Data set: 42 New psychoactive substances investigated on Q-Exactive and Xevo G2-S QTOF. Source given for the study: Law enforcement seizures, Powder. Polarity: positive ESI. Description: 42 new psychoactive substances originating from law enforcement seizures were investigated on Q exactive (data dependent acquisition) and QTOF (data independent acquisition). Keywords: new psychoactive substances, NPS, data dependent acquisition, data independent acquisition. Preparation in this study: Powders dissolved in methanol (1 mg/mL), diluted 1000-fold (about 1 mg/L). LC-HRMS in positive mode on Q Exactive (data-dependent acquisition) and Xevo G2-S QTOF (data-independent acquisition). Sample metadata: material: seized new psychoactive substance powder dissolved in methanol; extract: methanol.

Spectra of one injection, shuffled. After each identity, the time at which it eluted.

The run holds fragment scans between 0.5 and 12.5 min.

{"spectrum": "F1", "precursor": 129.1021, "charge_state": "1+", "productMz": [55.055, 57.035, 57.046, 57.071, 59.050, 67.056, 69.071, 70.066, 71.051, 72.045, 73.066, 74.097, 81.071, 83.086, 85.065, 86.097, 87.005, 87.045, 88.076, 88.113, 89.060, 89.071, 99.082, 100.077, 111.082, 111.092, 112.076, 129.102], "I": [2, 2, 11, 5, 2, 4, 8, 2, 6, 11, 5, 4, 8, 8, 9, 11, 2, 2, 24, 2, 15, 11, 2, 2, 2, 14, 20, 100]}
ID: The ion is C6H13N2O+. Retention time: 1.1 min.
Fragment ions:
- 55.055 C4H7+ (loss of C2H6N2O)
- 57.035 C3H5O+ (loss of C3H8N2)
- 57.046 C2H5N2+ (loss of C4H8O)
- 57.071 C4H9+ (loss of C2H4N2O)
- 67.056 C5H7+ (loss of CH6N2O)
- 69.071 C5H9+ (loss of CH4N2O)
- 70.066 C4H8N+ (loss of C2H5NO)
- 71.051 C4H7O+ (loss of C2H6N2)
- 72.045 C3H6NO+ (loss of C3H7N)
- 73.066 C4H9O+ (loss of C2H4N2)
- 74.097 C4H12N+ (loss of C2HNO)
- 85.065 C5H9O+ (loss of CH4N2)
- 86.097 C5H12N+ (loss of HNCO)
- 88.076 C4H10NO+ (loss of C2H3N)
- 89.071 C3H9N2O+ (loss of C3H4)
- 100.077 C5H10NO+ (loss of CH3N)
- 111.092 C6H11N2+ (loss of H2O)
- 112.076 C6H10NO+ (loss of NH3)
- 129.102 C6H13N2O+ precursor

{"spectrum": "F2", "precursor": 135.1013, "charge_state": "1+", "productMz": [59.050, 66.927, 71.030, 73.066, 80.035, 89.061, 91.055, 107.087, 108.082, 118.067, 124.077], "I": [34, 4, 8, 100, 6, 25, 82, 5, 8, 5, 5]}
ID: Likely formula C6H14O3 ([M+H]+, ion C6H15O3+). Class: Organooxygen compounds. Retention time: 0.8 min.
Possible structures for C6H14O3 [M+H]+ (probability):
- 2-(2-Ethoxyethoxy)ethanol, CCOCCOCCO, p=0.34
- Diglyme, COCCOCCOC, p=0.06
- not listed, p=0.60
Fragment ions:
- 59.050 C3H7O+ (loss of C3H8O2)
- 73.066 C4H9O+ (loss of C2H6O2)
- 89.061 C4H9O2+ (loss of C2H6O)

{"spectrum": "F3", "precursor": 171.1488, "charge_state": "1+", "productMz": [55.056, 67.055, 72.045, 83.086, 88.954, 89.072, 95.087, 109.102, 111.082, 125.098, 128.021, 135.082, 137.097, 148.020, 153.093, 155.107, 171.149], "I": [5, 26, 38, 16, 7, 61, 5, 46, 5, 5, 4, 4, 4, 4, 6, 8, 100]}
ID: Likely formula C9H18N2O ([M+H]+, ion C9H19N2O+). Retention time: 3.9 min.
Fragment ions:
- 55.056 C4H7+
- 67.055 C5H7+
- 72.045 C3H6NO+ (loss of C6H13N)
- 83.086 C6H11+ (loss of C3H8N2O)
- 89.072 C3H9N2O+ (loss of C6H10)
- 95.087 C7H11+ (loss of C2H8N2O)
- 109.102 C8H13+ (loss of CH6N2O)
- 111.082 C7H11O+ (loss of C2H8N2)
- 125.098 C8H13O+ (loss of CH6N2)
- 171.149 C9H19N2O+ precursor

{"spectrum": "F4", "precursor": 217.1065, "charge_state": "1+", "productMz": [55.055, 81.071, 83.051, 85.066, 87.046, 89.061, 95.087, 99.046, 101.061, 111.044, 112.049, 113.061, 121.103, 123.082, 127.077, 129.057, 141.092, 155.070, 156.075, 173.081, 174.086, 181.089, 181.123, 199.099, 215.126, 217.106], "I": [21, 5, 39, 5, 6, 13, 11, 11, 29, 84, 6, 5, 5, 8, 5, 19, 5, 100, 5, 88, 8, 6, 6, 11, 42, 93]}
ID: The ion is C10H17O5+. Retention time: 1.1 min.
Fragment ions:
- 55.055 C4H7+
- 81.071 C6H9+
- 83.051 C5H7O+
- 85.066 C5H9O+
- 87.046 C4H7O2+
- 89.061 C4H9O2+
- 95.087 C7H11+
- 99.046 C5H7O2+
- 101.061 C5H9O2+
- 111.044 C6H7O2+
- 113.061 C6H9O2+
- 121.103 C9H13+ (loss of CH4O5)
- 123.082 C8H11O+ (loss of C2H6O4)
- 127.077 C7H11O2+ (loss of C3H6O3)
- 129.057 C6H9O3+ (loss of C4H8O2)
- 141.092 C8H13O2+ (loss of C2H4O3)
- 155.070 C8H11O3+ (loss of C2H6O2)
- 173.081 C8H13O4+ (loss of C2H4O)
- 217.106 C10H17O5+ precursor

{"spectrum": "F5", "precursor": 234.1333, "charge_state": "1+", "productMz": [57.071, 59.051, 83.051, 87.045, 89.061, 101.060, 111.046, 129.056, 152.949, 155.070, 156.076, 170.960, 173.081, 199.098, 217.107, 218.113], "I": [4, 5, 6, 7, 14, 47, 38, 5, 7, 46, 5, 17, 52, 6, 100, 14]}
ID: The ion is C10H20NO5+. Retention time: 1.1 min.
Fragment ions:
- 57.071 C4H9+
- 59.051 C3H7O+
- 83.051 C5H7O+
- 87.045 C4H7O2+
- 89.061 C4H9O2+
- 101.060 C5H9O2+
- 111.046 C6H7O2+
- 129.056 C6H9O3+
- 155.070 C8H11O3+ (loss of C2H9NO2)
- 173.081 C8H13O4+ (loss of C2H7NO)
- 199.098 C10H15O4+ (loss of H2O + NH3)
- 217.107 C10H17O5+ (loss of NH3)

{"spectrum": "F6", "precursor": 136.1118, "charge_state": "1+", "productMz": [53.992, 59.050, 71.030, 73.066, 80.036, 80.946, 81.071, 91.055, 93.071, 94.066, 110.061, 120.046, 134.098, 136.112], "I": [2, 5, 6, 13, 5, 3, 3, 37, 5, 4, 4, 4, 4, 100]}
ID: The ion is C9H14N+. Class: Benzene and substituted derivatives. Retention time: 4.1 min.
Fragment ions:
- 81.071 C6H9+ (loss of C3H5N)
- 91.055 C7H7+ (loss of C2H7N)
- 93.071 C7H9+ (loss of C2H5N)
- 94.066 C6H8N+ (loss of C3H6)
- 136.112 C9H14N+ precursor

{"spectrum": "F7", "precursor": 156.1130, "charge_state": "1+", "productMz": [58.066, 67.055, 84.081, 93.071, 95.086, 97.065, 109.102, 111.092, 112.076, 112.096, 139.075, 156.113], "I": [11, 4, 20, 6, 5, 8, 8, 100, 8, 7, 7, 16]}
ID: Likely formula C7H13N3O ([M+H]+, ion C7H14N3O+). Class: Carboxylic acids and derivatives. Retention time: 1.1 min.
Fragment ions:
- 58.066 C3H8N+ (loss of C4H6N2O)
- 67.055 C5H7+ (loss of C2H7N3O)
- 84.081 C5H10N+ (loss of C2H4N2O)
- 97.065 C6H9O+ (loss of CH5N3)
- 111.092 C6H11N2+ (loss of CH3NO)
- 112.076 C6H10NO+ (loss of CH4N2)
- 156.113 C7H14N3O+ precursor

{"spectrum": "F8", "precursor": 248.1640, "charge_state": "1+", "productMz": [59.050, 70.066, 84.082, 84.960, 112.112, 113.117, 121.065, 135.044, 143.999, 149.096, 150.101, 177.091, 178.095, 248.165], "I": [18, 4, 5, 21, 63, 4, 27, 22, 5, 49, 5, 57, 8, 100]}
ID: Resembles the [M+H]+ spectrum of alpha-PBP (CCC(C(=O)c1ccccc1)N1CCCC1, m/z 218.1539); the precursor differs by +CH2O. Likely C15H21NO2, observed as [M+H]+. The link is tentative. Retention time: 3.9 min.
Fragment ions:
- 70.066 C4H8N+
- 84.082 C5H10N+
- 112.112 C7H14N+
- 121.065 C8H9O+
- 135.044 C8H7O2+
- 149.096 C10H13O+ (loss of C5H9NO)
- 177.091 C11H13O2+ (loss of C4H9N)
- 248.165 C15H22NO2+ precursor

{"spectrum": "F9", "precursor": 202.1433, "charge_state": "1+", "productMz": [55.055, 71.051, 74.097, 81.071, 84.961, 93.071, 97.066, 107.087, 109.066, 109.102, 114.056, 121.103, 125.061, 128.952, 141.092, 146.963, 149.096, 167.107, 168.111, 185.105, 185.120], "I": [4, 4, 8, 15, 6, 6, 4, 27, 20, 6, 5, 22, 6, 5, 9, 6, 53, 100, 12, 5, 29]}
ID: The ion is C10H20NO3+. Retention time: 0.8 min.
Fragment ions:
- 55.055 C4H7+
- 71.051 C4H7O+
- 81.071 C6H9+
- 93.071 C7H9+
- 97.066 C6H9O+
- 107.087 C8H11+ (loss of C2H9NO3)
- 109.066 C7H9O+ (loss of C3H11NO2)
- 109.102 C8H13+ (loss of C2H7NO3)
- 121.103 C9H13+ (loss of CH7NO3)
- 125.061 C7H9O2+ (loss of C3H11NO)
- 141.092 C8H13O2+ (loss of C2H7NO)
- 149.096 C10H13O+ (loss of 2 H2O + NH3)
- 167.107 C10H15O2+ (loss of H2O + NH3)

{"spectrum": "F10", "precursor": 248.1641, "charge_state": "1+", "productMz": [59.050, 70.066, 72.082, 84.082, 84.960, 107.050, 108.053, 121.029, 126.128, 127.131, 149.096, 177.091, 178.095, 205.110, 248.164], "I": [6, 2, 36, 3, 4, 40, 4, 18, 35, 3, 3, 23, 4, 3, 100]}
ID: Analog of Pyrovalerone (CCCC(C(=O)c1ccc(C)cc1)N1CCCC1); mass difference +1.9793, +O -CH2. So [M+H]+ of C15H21NO2. The formula is firmer than the structure. Retention time: 3.0 min.
Fragment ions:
- 70.066 C4H8N+
- 72.082 C4H10N+
- 84.082 C5H10N+
- 107.050 C7H7O+
- 121.029 C7H5O2+
- 126.128 C8H16N+
- 177.091 C11H13O2+ (loss of C4H9N)
- 248.164 C15H22NO2+ precursor

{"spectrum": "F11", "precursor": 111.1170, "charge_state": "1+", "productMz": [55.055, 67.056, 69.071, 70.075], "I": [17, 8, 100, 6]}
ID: The ion is C8H15+. Retention time: 3.3 min.
Fragment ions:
- 55.055 C4H7+ (loss of C4H8)
- 67.056 C5H7+ (loss of C3H8)
- 69.071 C5H9+ (loss of C3H6)

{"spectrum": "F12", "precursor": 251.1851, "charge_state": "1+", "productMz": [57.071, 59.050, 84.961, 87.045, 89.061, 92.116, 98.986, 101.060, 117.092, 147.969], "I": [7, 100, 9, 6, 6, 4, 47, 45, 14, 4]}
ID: Likely formula C12H26O5 ([M+H]+, ion C12H27O5+). Class: Organooxygen compounds. Retention time: 2.2 min.
Possible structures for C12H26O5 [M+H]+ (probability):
- Tetrapropylene glycol, CC(O)COC(C)COC(C)COC(C)CO, p=0.22
- CC(O)COC(C)COCC(C)OCC(C)O, p=0.04
- not listed, p=0.74
Fragment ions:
- 57.071 C4H9+
- 59.050 C3H7O+
- 87.045 C4H7O2+
- 89.061 C4H9O2+
- 101.060 C5H9O2+
- 117.092 C6H13O2+

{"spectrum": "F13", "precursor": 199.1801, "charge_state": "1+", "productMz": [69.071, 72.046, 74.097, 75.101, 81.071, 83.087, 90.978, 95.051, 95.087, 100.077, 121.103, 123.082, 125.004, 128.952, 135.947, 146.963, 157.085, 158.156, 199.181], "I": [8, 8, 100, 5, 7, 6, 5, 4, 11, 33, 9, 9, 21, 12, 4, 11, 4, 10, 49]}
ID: Likely formula C11H22N2O ([M+H]+, ion C11H23N2O+). Class: Organic carbonic acids and derivatives. Retention time: 2.5 min.
Possible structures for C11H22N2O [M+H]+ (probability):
- 3-cyclohexyl-1,1-diethylurea, CCN(CC)C(=O)NC1CCCCC1, p=0.45
- not listed, p=0.55
Fragment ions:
- 69.071 C5H9+
- 72.046 C3H6NO+
- 74.097 C4H12N+
- 81.071 C6H9+
- 83.087 C6H11+
- 95.051 C6H7O+
- 95.087 C7H11+
- 100.077 C5H10NO+ (loss of C6H13N)
- 121.103 C9H13+ (loss of C2H10N2O)
- 199.181 C11H23N2O+ precursor
